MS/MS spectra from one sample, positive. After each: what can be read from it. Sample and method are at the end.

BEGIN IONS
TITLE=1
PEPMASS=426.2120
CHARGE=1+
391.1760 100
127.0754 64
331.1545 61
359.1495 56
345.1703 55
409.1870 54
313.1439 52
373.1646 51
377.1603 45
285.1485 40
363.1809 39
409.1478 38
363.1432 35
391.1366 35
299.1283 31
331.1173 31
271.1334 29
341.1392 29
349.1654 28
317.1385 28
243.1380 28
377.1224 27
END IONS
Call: Likely formula C21H28O8 ([M+NH4]+, ion C21H32NO8+). tR 400 s.
Annotated peaks: 127.0754: C7H11O2+ | 243.1380: C16H19O2+ (C5H13NO6 lost) | 285.1485: C18H21O3+ (C3H11NO5 lost) | 299.1283: C18H19O4+ (C3H13NO4 lost) | 313.1439: C19H21O4+ (C2H11NO4 lost) | 317.1385: C18H21O5+ (C3H11NO3 lost) | 331.1173: C18H19O6+ (C3H13NO2 lost) | 331.1545: C19H23O5+ (C2H9NO3 lost) | 341.1392: C20H21O5+ (CH11NO3 lost) | 345.1703: C20H25O5+ (CH7NO3 lost) | 349.1654: C19H25O6+ (C2H7NO2 lost) | 359.1495: C20H23O6+ (CH9NO2 lost) | 363.1432: C19H23O7+ (C2H9NO lost) | 363.1809: C20H27O6+ (CH5NO2 lost) | 373.1646: C21H25O6+ (2 H2O + NH3 lost) | 377.1603: C20H25O7+ (CH7NO lost) | 391.1760: C21H27O7+ (H2O + NH3 lost) | 409.1870: C21H29O8+ (NH3 lost)

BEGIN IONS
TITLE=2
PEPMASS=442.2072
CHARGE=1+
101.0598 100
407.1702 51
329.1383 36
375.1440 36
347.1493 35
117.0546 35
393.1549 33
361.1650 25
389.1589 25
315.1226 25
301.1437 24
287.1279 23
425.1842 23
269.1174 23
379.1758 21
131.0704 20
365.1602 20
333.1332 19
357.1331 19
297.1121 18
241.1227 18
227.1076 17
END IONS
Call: Likely formula C21H28O9 ([M+NH4]+, ion C21H32NO9+). tR 401 s.
Annotated peaks: 101.0598: C5H9O2+ | 117.0546: C5H9O3+ | 131.0704: C6H11O3+ | 227.1076: C15H15O2+ | 241.1227: C16H17O2+ | 297.1121: C18H17O4+ (C3H15NO5 lost) | 301.1437: C18H21O4+ (C3H11NO5 lost) | 315.1226: C18H19O5+ (C3H13NO4 lost) | 329.1383: C19H21O5+ (C2H11NO4 lost) | 333.1332: C18H21O6+ (C3H11NO3 lost) | 347.1493: C19H23O6+ (C2H9NO3 lost) | 357.1331: C20H21O6+ (CH11NO3 lost) | 361.1650: C20H25O6+ (CH7NO3 lost) | 365.1602: C19H25O7+ (C2H7NO2 lost) | 375.1440: C20H23O7+ (CH9NO2 lost) | 379.1758: C20H27O7+ (CH5NO2 lost) | 389.1589: C21H25O7+ (2 H2O + NH3 lost) | 393.1549: C20H25O8+ (CH7NO lost) | 407.1702: C21H27O8+ (H2O + NH3 lost)

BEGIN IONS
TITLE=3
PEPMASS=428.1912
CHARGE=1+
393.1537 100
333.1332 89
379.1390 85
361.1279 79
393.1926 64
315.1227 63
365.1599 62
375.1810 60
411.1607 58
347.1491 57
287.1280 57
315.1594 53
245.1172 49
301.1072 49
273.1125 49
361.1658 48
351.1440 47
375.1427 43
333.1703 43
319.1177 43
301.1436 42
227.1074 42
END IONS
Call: Likely formula C20H26O9 ([M+NH4]+, ion C20H30NO9+). tR 402 s.
Annotated peaks: 227.1074: C15H15O2+ | 245.1172: C15H17O3+ (C5H13NO6 lost) | 287.1280: C17H19O4+ (C3H11NO5 lost) | 301.1072: C17H17O5+ (C3H13NO4 lost) | 301.1436: C18H21O4+ (C2H9NO5 lost) | 315.1227: C18H19O5+ (C2H11NO4 lost) | 315.1594: C19H23O4+ (CH7NO5 lost) | 319.1177: C17H19O6+ (C3H11NO3 lost) | 333.1332: C18H21O6+ (C2H9NO3 lost) | 333.1703: C19H25O5+ (CH5NO4 lost) | 347.1491: C19H23O6+ (CH7NO3 lost) | 351.1440: C18H23O7+ (C2H7NO2 lost) | 361.1279: C19H21O7+ (CH9NO2 lost) | 365.1599: C19H25O7+ (CH5NO2 lost) | 379.1390: C19H23O8+ (CH7NO lost) | 393.1537: C20H25O8+ (H2O + NH3 lost)

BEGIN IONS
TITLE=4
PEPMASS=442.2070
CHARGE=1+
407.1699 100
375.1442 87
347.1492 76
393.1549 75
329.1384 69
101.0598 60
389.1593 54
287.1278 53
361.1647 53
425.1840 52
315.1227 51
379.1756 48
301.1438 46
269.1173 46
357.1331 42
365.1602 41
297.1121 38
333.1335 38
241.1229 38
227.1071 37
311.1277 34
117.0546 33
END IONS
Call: Likely formula C21H28O9 ([M+NH4]+, ion C21H32NO9+). tR 407 s.
Annotated peaks: 101.0598: C5H9O2+ | 117.0546: C5H9O3+ | 227.1071: C15H15O2+ | 241.1229: C16H17O2+ | 297.1121: C18H17O4+ (C3H15NO5 lost) | 301.1438: C18H21O4+ (C3H11NO5 lost) | 311.1277: C19H19O4+ (C2H13NO5 lost) | 315.1227: C18H19O5+ (C3H13NO4 lost) | 329.1384: C19H21O5+ (C2H11NO4 lost) | 333.1335: C18H21O6+ (C3H11NO3 lost) | 347.1492: C19H23O6+ (C2H9NO3 lost) | 357.1331: C20H21O6+ (CH11NO3 lost) | 361.1647: C20H25O6+ (CH7NO3 lost) | 365.1602: C19H25O7+ (C2H7NO2 lost) | 375.1442: C20H23O7+ (CH9NO2 lost) | 379.1756: C20H27O7+ (CH5NO2 lost) | 389.1593: C21H25O7+ (2 H2O + NH3 lost) | 393.1549: C20H25O8+ (CH7NO lost) | 407.1699: C21H27O8+ (H2O + NH3 lost)

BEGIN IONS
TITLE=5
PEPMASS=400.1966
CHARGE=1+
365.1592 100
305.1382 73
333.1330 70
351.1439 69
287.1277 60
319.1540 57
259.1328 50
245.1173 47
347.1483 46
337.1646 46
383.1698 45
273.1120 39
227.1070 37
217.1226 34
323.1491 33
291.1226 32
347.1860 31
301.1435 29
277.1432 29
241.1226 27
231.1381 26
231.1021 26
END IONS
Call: Likely formula C19H26O8 ([M+NH4]+, ion C19H30NO8+). tR 405 s.
Annotated peaks: 217.1226: C14H17O2+ (C5H13NO6 lost) | 231.1381: C15H19O2+ (C4H11NO6 lost) | 241.1226: C16H17O2+ (C3H13NO6 lost) | 259.1328: C16H19O3+ (C3H11NO5 lost) | 273.1120: C16H17O4+ (C3H13NO4 lost) | 277.1432: C16H21O4+ (C3H9NO4 lost) | 287.1277: C17H19O4+ (C2H11NO4 lost) | 291.1226: C16H19O5+ (C3H11NO3 lost) | 301.1435: C18H21O4+ (CH9NO4 lost) | 305.1382: C17H21O5+ (C2H9NO3 lost) | 319.1540: C18H23O5+ (CH7NO3 lost) | 323.1491: C17H23O6+ (C2H7NO2 lost) | 333.1330: C18H21O6+ (CH9NO2 lost) | 337.1646: C18H25O6+ (CH5NO2 lost) | 347.1483: C19H23O6+ (2 H2O + NH3 lost) | 351.1439: C18H23O7+ (CH7NO lost) | 365.1592: C19H25O7+ (H2O + NH3 lost) | 383.1698: C19H27O8+ (NH3 lost)

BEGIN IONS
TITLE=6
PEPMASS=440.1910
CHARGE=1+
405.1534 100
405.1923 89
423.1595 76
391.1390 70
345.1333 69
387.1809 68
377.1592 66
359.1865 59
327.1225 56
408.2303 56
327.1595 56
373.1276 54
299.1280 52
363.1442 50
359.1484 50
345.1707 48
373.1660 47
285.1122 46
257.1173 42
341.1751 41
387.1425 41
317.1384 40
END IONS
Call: Likely formula C21H26O9 ([M+NH4]+, ion C21H30NO9+). tR 398 s.
Annotated peaks: 257.1173: C16H17O3+ (C5H13NO6 lost) | 299.1280: C18H19O4+ (C3H11NO5 lost) | 317.1384: C18H21O5+ (C3H9NO4 lost) | 327.1225: C19H19O5+ (C2H11NO4 lost) | 327.1595: C20H23O4+ (CH7NO5 lost) | 345.1333: C19H21O6+ (C2H9NO3 lost) | 345.1707: C20H25O5+ (CH5NO4 lost) | 359.1484: C20H23O6+ (CH7NO3 lost) | 363.1442: C19H23O7+ (C2H7NO2 lost) | 373.1276: C20H21O7+ (CH9NO2 lost) | 377.1592: C20H25O7+ (CH5NO2 lost) | 391.1390: C20H23O8+ (CH7NO lost) | 405.1534: C21H25O8+ (H2O + NH3 lost)

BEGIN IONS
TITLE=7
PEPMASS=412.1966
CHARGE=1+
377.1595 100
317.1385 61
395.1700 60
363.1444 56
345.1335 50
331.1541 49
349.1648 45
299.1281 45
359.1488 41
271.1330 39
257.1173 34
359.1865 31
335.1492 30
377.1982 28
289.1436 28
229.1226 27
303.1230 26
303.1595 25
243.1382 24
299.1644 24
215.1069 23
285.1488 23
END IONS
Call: Likely formula C20H26O8 ([M+NH4]+, ion C20H30NO8+). tR 404 s.
Annotated peaks: 215.1069: C14H15O2+ (C6H15NO6 lost) | 229.1226: C15H17O2+ (C5H13NO6 lost) | 243.1382: C16H19O2+ (C4H11NO6 lost) | 271.1330: C17H19O3+ (C3H11NO5 lost) | 285.1488: C18H21O3+ (C2H9NO5 lost) | 289.1436: C17H21O4+ (C3H9NO4 lost) | 299.1281: C18H19O4+ (C2H11NO4 lost) | 299.1644: C19H23O3+ (CH7NO5 lost) | 303.1230: C17H19O5+ (C3H11NO3 lost) | 303.1595: C18H23O4+ (C2H7NO4 lost) | 317.1385: C18H21O5+ (C2H9NO3 lost) | 331.1541: C19H23O5+ (CH7NO3 lost) | 335.1492: C18H23O6+ (C2H7NO2 lost) | 345.1335: C19H21O6+ (CH9NO2 lost) | 349.1648: C19H25O6+ (CH5NO2 lost) | 359.1488: C20H23O6+ (2 H2O + NH3 lost) | 363.1444: C19H23O7+ (CH7NO lost) | 377.1595: C20H25O7+ (H2O + NH3 lost) | 395.1700: C20H27O8+ (NH3 lost)

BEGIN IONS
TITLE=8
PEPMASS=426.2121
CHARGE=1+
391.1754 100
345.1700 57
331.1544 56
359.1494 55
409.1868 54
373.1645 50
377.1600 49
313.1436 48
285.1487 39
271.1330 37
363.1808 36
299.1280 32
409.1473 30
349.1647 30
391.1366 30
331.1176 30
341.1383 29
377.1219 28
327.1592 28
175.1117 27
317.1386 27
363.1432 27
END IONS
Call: Composition C21H32NO8+; not identified further. tR 407 s.
Annotated peaks: 175.1117: C12H15O+ | 285.1487: C18H21O3+ (C3H11NO5 lost) | 299.1280: C18H19O4+ (C3H13NO4 lost) | 313.1436: C19H21O4+ (C2H11NO4 lost) | 317.1386: C18H21O5+ (C3H11NO3 lost) | 327.1592: C20H23O4+ (CH9NO4 lost) | 331.1176: C18H19O6+ (C3H13NO2 lost) | 331.1544: C19H23O5+ (C2H9NO3 lost) | 341.1383: C20H21O5+ (CH11NO3 lost) | 345.1700: C20H25O5+ (CH7NO3 lost) | 349.1647: C19H25O6+ (C2H7NO2 lost) | 359.1494: C20H23O6+ (CH9NO2 lost) | 363.1432: C19H23O7+ (C2H9NO lost) | 363.1808: C20H27O6+ (CH5NO2 lost) | 373.1645: C21H25O6+ (2 H2O + NH3 lost) | 377.1600: C20H25O7+ (CH7NO lost) | 391.1754: C21H27O7+ (H2O + NH3 lost) | 409.1868: C21H29O8+ (NH3 lost)

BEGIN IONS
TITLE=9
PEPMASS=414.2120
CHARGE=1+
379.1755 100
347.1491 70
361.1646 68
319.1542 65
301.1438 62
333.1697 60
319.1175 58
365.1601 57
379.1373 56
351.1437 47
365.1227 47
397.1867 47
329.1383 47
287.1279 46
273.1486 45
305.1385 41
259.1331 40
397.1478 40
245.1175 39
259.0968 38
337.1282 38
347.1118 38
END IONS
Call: Likely formula C20H28O8 ([M+NH4]+, ion C20H32NO8+). tR 399 s.
Annotated peaks: 273.1486: C17H21O3+ (C3H11NO5 lost) | 287.1279: C17H19O4+ (C3H13NO4 lost) | 301.1438: C18H21O4+ (C2H11NO4 lost) | 305.1385: C17H21O5+ (C3H11NO3 lost) | 319.1175: C17H19O6+ (C3H13NO2 lost) | 319.1542: C18H23O5+ (C2H9NO3 lost) | 329.1383: C19H21O5+ (CH11NO3 lost) | 333.1697: C19H25O5+ (CH7NO3 lost) | 337.1282: C17H21O7+ (C3H11NO lost) | 347.1491: C19H23O6+ (CH9NO2 lost) | 351.1437: C18H23O7+ (C2H9NO lost) | 361.1646: C20H25O6+ (2 H2O + NH3 lost) | 365.1601: C19H25O7+ (CH7NO lost) | 379.1755: C20H27O7+ (H2O + NH3 lost) | 397.1867: C20H29O8+ (NH3 lost)

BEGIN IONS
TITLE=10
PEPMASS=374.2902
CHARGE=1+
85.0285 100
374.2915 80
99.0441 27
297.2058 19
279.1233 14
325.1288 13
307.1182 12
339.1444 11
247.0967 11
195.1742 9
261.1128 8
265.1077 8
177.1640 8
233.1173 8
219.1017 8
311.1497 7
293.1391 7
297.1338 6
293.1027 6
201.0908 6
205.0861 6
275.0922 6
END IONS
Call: Composition C20H40NO5+; not identified further. tR 403 s.
Annotated peaks: 85.0285: C4H5O2+ | 99.0441: C5H7O2+ | 177.1640: C13H21+ (C7H19NO5 lost) | 195.1742: C13H23O+ (C7H17NO4 lost) | 297.2058: C17H29O4+ (C3H11NO lost) | 374.2915: precursor

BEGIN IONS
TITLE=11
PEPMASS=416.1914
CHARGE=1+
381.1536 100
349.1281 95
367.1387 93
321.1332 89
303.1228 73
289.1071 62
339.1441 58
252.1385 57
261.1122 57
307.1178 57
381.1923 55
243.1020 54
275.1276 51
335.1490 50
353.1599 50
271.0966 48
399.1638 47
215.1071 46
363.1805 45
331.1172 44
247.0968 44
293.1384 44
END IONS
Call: Composition C19H30NO9+; not identified further. tR 398 s.
Annotated peaks: 215.1071: C14H15O2+ | 252.1385: C17H18NO+ (C2H12O8 lost) | 271.0966: C16H15O4+ (C3H15NO5 lost) | 275.1276: C16H19O4+ (C3H11NO5 lost) | 289.1071: C16H17O5+ (C3H13NO4 lost) | 293.1384: C16H21O5+ (C3H9NO4 lost) | 303.1228: C17H19O5+ (C2H11NO4 lost) | 307.1178: C16H19O6+ (C3H11NO3 lost) | 321.1332: C17H21O6+ (C2H9NO3 lost) | 331.1172: C18H19O6+ (CH11NO3 lost) | 335.1490: C18H23O6+ (CH7NO3 lost) | 339.1441: C17H23O7+ (C2H7NO2 lost) | 349.1281: C18H21O7+ (CH9NO2 lost) | 353.1599: C18H25O7+ (CH5NO2 lost) | 367.1387: C18H23O8+ (CH7NO lost) | 381.1536: C19H25O8+ (H2O + NH3 lost)

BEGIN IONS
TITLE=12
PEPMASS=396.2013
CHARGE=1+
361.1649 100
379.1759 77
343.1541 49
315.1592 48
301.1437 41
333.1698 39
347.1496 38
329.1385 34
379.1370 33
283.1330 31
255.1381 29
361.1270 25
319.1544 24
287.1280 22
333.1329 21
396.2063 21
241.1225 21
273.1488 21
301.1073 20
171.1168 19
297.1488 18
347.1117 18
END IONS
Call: Likely formula C20H26O7 ([M+NH4]+, ion C20H30NO7+). tR 403 s.
Annotated peaks: 171.1168: C13H15+ | 255.1381: C17H19O2+ (C3H11NO5 lost) | 273.1488: C17H21O3+ (C3H9NO4 lost) | 283.1330: C18H19O3+ (C2H11NO4 lost) | 287.1280: C17H19O4+ (C3H11NO3 lost) | 297.1488: C19H21O3+ (CH9NO4 lost) | 301.1073: C17H17O5+ (C3H13NO2 lost) | 301.1437: C18H21O4+ (C2H9NO3 lost) | 315.1592: C19H23O4+ (CH7NO3 lost) | 319.1544: C18H23O5+ (C2H7NO2 lost) | 329.1385: C19H21O5+ (CH9NO2 lost) | 333.1329: C18H21O6+ (C2H9NO lost) | 333.1698: C19H25O5+ (CH5NO2 lost) | 343.1541: C20H23O5+ (2 H2O + NH3 lost) | 347.1496: C19H23O6+ (CH7NO lost) | 361.1649: C20H25O6+ (H2O + NH3 lost) | 379.1759: C20H27O7+ (NH3 lost) | 396.2063: precursor

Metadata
Source given for the study: environmental samples
Instrument: Q Exactive
Study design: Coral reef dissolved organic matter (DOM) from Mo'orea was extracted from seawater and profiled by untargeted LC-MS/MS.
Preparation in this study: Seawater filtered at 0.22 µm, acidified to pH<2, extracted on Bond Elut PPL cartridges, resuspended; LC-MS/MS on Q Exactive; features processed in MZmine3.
Material: seawater DOM (PPL extract)
Method: Q Exactive LC-MS/MS, PPL extract
Setting: coral reef, Mo'orea
Data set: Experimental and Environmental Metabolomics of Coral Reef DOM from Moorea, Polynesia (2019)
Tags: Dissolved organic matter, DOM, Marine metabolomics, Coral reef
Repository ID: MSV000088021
